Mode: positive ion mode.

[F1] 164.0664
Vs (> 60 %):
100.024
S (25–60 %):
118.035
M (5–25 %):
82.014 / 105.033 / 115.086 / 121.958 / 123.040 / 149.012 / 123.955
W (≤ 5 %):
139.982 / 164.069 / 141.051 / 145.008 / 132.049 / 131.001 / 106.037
Not annotated. RT = 187 s

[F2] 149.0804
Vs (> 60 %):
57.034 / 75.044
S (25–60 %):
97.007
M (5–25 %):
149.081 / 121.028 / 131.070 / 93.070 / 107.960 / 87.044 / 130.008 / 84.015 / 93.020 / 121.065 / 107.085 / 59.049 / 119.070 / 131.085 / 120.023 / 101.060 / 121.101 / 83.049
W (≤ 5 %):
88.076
Composition C6H13O4+; not identified further. Estimated probability 0.99. RT = 175 s.
Fragment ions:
  57.034: C3H5O+
  59.049: C3H7O+
  75.044: C3H7O2+
  83.049: C5H7O+
  87.044: C4H7O2+
  101.060: C5H9O2+
  119.070: C5H11O3+
  131.070: C6H11O3+
  149.081: precursor

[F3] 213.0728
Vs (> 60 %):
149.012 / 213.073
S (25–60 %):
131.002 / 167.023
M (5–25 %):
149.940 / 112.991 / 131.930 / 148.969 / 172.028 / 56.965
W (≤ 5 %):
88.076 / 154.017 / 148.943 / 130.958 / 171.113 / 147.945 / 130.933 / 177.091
Unassigned. RT = 155 s

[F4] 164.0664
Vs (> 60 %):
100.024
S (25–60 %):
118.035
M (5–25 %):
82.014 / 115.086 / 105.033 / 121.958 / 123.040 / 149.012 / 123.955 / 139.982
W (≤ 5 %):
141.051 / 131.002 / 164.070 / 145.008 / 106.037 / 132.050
No confident match or formula. RT = 180 s

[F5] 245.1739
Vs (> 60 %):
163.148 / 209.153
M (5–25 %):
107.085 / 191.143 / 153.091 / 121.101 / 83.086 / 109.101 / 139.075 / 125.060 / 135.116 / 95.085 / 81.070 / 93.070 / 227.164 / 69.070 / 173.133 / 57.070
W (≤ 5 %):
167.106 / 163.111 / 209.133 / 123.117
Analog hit: 3-hydroxylauric acid | CCCCCCCCCC(O)CC(=O)O | [M+H]+ | delta +27.9949 | +CO. Ion C13H25O4+, neutral C13H24O4. The link is tentative. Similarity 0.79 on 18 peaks. RT = 209 s.
Fragment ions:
  81.070: C6H9+
  83.086: C6H11+
  93.070: C7H9+
  95.085: C7H11+
  107.085: C8H11+
  109.101: C8H13+
  121.101: C9H13+
  123.117: C9H15+
  125.060: C7H9O2+
  135.116: C10H15+
  163.111: C11H15O+
  163.148: C12H19+
  167.106: C10H15O2+
  191.143: C13H19O+
  209.153: C13H21O2+
  227.164: C13H23O3+

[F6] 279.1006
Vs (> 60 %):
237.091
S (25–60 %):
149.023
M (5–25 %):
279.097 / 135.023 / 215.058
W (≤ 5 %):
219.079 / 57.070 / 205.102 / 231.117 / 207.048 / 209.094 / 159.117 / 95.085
Best ion formula, uncertain: C18H15O3+. Estimated probability 0.89. RT = 212 s.
Fragment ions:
  149.023: C8H5O3+
  237.091: C16H13O2+

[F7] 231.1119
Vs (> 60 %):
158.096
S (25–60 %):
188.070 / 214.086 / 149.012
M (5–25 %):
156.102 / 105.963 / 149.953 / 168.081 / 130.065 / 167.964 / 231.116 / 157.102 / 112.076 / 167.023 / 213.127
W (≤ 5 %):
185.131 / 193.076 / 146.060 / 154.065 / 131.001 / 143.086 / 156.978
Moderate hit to Tetrahydroharman-3-carboxylic acid, CC1NC(C(=O)O)Cc2c1[nH]c1ccccc21; C13H14N2O2 as [M+H]+. The formula is firmer than the structure. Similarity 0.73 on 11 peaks. RT = 189 s.
Fragment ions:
  130.065: C9H8N+
  146.060: C9H8NO+
  154.065: C11H8N+
  158.096: C11H12N+
  168.081: C12H10N+
  188.070: C11H10NO2+
  214.086: C13H12NO2+

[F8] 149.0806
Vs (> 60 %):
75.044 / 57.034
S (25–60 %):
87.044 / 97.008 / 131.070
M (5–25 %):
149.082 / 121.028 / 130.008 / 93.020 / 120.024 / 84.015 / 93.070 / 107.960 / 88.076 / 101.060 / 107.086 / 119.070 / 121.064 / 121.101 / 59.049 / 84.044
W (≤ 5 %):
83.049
Composition C6H13O4+; not identified further. Estimated probability 0.99. RT = 158 s.
Fragment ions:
  57.034: C3H5O+
  59.049: C3H7O+
  75.044: C3H7O2+
  83.049: C5H7O+
  87.044: C4H7O2+
  101.060: C5H9O2+
  119.070: C5H11O3+
  131.070: C6H11O3+
  149.082: precursor

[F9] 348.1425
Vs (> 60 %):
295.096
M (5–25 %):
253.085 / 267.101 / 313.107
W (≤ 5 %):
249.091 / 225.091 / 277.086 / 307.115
Composition C18H22NO6+; not identified further. Estimated probability 0.99. RT = 231 s.
Fragment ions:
  225.091: C15H13O2+
  249.091: C17H13O2+
  253.085: C16H13O3+
  267.101: C17H15O3+
  295.096: C18H15O4+
  313.107: C18H17O5+

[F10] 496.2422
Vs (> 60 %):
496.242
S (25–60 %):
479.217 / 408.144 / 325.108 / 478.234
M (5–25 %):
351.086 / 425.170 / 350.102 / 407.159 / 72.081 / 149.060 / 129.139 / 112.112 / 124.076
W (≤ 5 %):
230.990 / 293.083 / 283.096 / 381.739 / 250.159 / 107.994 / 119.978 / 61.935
Composition C27H34N3O6+; not identified further. Estimated probability 0.94. RT = 195 s.
Fragment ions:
  72.081: C4H10N+
  112.112: C7H14N+
  124.076: C7H10NO+
  129.139: C7H17N2+
  149.060: C9H9O2+
  250.159: C18H20N+
  283.096: C17H15O4+
  325.108: C19H17O5+
  350.102: C20H16NO5+
  351.086: C20H15O6+
  407.159: C23H23N2O5+
  408.144: C23H22NO6+
  425.170: C23H25N2O6+
  478.234: C27H32N3O5+
  479.217: C27H31N2O6+
  496.242: precursor

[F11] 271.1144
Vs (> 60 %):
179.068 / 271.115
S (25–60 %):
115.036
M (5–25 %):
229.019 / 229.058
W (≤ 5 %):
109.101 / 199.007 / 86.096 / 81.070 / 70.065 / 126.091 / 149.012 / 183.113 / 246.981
C11H20NaO6+; most likely C11H20O6 as [M+Na]+. No structure assigned. Estimated probability 0.97. RT = 158 s.
Fragment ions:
  115.036: C3H8NaO3+
  179.068: C8H12NaO3+
  271.115: precursor

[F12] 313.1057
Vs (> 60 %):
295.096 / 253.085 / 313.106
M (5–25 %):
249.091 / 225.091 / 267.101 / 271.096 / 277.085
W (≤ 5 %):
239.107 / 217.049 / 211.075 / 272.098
C18H17O5+; most likely C18H16O5 as [M+H]+. No structure assigned. Estimated probability 0.89. RT = 230 s.
Fragment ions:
  225.091: C15H13O2+
  249.091: C17H13O2+
  253.085: C16H13O3+
  267.101: C17H15O3+
  271.096: C16H15O4+
  277.085: C18H13O3+
  295.096: C18H15O4+
  313.106: precursor

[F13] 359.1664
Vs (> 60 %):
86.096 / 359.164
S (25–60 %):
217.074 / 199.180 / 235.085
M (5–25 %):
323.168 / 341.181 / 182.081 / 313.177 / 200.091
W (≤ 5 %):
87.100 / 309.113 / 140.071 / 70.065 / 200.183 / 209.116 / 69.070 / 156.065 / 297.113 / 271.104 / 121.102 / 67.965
Unknown. RT = 213 s

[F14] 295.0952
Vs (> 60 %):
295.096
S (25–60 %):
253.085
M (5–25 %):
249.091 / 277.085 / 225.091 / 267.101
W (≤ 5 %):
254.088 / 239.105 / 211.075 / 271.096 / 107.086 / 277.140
Composition C18H15O4+; not identified further. Estimated probability 1.00. RT = 231 s.
Fragment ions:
  211.075: C14H11O2+
  225.091: C15H13O2+
  249.091: C17H13O2+
  253.085: C16H13O3+
  267.101: C17H15O3+
  277.085: C18H13O3+
  295.096: precursor

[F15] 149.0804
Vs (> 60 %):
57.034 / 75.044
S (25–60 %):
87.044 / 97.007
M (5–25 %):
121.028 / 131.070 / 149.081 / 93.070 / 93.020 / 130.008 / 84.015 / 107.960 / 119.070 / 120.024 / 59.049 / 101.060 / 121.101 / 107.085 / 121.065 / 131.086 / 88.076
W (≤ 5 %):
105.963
Composition C6H13O4+; not identified further. Estimated probability 0.99. RT = 170 s.
Fragment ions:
  57.034: C3H5O+
  59.049: C3H7O+
  75.044: C3H7O2+
  87.044: C4H7O2+
  101.060: C5H9O2+
  119.070: C5H11O3+
  131.070: C6H11O3+
  149.081: precursor

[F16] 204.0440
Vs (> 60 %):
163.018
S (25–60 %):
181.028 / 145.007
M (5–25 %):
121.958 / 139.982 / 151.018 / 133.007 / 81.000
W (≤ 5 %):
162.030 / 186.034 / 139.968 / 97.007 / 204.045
Unknown. RT = 187 s

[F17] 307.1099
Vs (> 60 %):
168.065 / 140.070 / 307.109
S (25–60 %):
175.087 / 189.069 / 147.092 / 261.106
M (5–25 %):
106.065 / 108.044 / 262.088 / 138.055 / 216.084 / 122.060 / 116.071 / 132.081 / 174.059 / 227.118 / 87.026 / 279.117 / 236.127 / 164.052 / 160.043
No annotation. RT = 163 s

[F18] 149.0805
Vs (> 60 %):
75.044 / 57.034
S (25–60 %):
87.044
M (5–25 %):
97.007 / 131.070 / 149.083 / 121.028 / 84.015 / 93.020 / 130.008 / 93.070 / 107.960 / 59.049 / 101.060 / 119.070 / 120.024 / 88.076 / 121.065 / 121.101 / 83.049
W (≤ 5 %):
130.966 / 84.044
Composition C6H13O4+; not identified further. Estimated probability 0.99. RT = 164 s.
Fragment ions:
  57.034: C3H5O+
  59.049: C3H7O+
  75.044: C3H7O2+
  83.049: C5H7O+
  87.044: C4H7O2+
  101.060: C5H9O2+
  119.070: C5H11O3+
  131.070: C6H11O3+

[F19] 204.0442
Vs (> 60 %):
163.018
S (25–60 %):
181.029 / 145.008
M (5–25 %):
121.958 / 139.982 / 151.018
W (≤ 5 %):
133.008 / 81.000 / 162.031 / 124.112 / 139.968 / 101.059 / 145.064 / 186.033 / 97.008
Unassigned. RT = 170 s

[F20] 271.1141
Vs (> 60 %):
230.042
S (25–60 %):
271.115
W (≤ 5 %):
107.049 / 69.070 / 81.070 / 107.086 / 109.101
Unassigned. RT = 174 s

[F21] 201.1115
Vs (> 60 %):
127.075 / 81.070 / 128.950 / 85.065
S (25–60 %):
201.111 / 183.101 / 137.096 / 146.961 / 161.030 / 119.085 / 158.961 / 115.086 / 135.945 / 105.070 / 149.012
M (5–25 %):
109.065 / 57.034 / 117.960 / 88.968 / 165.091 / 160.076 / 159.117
Composition C10H17O4+; not identified further. Estimated probability 0.99. RT = 191 s.
Fragment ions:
  57.034: C3H5O+
  81.070: C6H9+
  85.065: C5H9O+
  105.070: C8H9+
  109.065: C7H9O+
  119.085: C9H11+
  127.075: C7H11O2+
  137.096: C9H13O+
  165.091: C10H13O2+
  183.101: C10H15O3+
  201.111: precursor

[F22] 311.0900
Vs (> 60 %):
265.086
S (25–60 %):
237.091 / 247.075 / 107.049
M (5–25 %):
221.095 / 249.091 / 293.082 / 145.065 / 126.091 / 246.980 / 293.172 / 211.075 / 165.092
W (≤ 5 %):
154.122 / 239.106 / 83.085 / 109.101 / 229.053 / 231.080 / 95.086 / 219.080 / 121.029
Composition C18H15O5+; not identified further. Estimated probability 1.00. RT = 229 s.
Fragment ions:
  107.049: C7H7O+
  145.065: C10H9O+
  211.075: C14H11O2+
  221.095: C16H13O+
  237.091: C16H13O2+
  239.106: C16H15O2+
  247.075: C17H11O2+
  249.091: C17H13O2+
  265.086: C17H13O3+
  293.082: C18H13O4+

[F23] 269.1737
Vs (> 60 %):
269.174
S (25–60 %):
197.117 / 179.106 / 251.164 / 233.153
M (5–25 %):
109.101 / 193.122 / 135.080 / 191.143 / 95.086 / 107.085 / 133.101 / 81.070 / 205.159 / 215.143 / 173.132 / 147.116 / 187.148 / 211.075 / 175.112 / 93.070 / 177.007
C15H25O4+; most likely C15H24O4 as [M+H]+. No structure assigned. Estimated probability 0.83. RT = 203 s.
Fragment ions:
  81.070: C6H9+
  93.070: C7H9+
  95.086: C7H11+
  107.085: C8H11+
  109.101: C8H13+
  133.101: C10H13+
  135.080: C9H11O+
  147.116: C11H15+
  173.132: C13H17+
  175.112: C12H15O+
  179.106: C11H15O2+
  187.148: C14H19+
  191.143: C13H19O+
  193.122: C12H17O2+
  197.117: C11H17O3+
  205.159: C14H21O+
  215.143: C15H19O+
  233.153: C15H21O2+
  251.164: C15H23O3+
  269.174: precursor

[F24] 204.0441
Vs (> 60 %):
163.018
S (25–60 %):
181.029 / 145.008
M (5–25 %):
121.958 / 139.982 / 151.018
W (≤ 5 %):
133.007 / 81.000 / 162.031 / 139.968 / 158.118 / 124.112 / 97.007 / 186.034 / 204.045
Not annotated. RT = 206 s

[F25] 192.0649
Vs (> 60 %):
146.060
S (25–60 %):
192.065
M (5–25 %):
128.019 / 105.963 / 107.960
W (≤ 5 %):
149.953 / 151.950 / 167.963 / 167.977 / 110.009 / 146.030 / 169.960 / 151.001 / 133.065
C10H10NO3+; most likely C10H9NO3 as [M+H]+. No structure assigned. Likely class: Indoles and derivatives. Estimated probability 0.97. RT = 212 s.
Fragment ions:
  146.060: C9H8NO+
  192.065: precursor
Possible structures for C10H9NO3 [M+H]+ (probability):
  5-hydroxyindole-3-acetic acid, O=C(O)Cc1c[nH]c2ccc(O)cc12: 0.21
  (2-oxo-2,3-dihydro-1H-indol-3-yl)acetic acid, O=C(O)CC1C(O)=Nc2ccccc21: 0.09
  other: 0.70

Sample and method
Source given for the study: Mammalia
Mass spectrometer: Q Exactive
Preparation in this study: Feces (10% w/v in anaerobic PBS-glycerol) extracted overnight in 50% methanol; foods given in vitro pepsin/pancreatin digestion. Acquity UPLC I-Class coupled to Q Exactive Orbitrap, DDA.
Run details: method: LC-MS/MS, Q Exactive, DDA
Project: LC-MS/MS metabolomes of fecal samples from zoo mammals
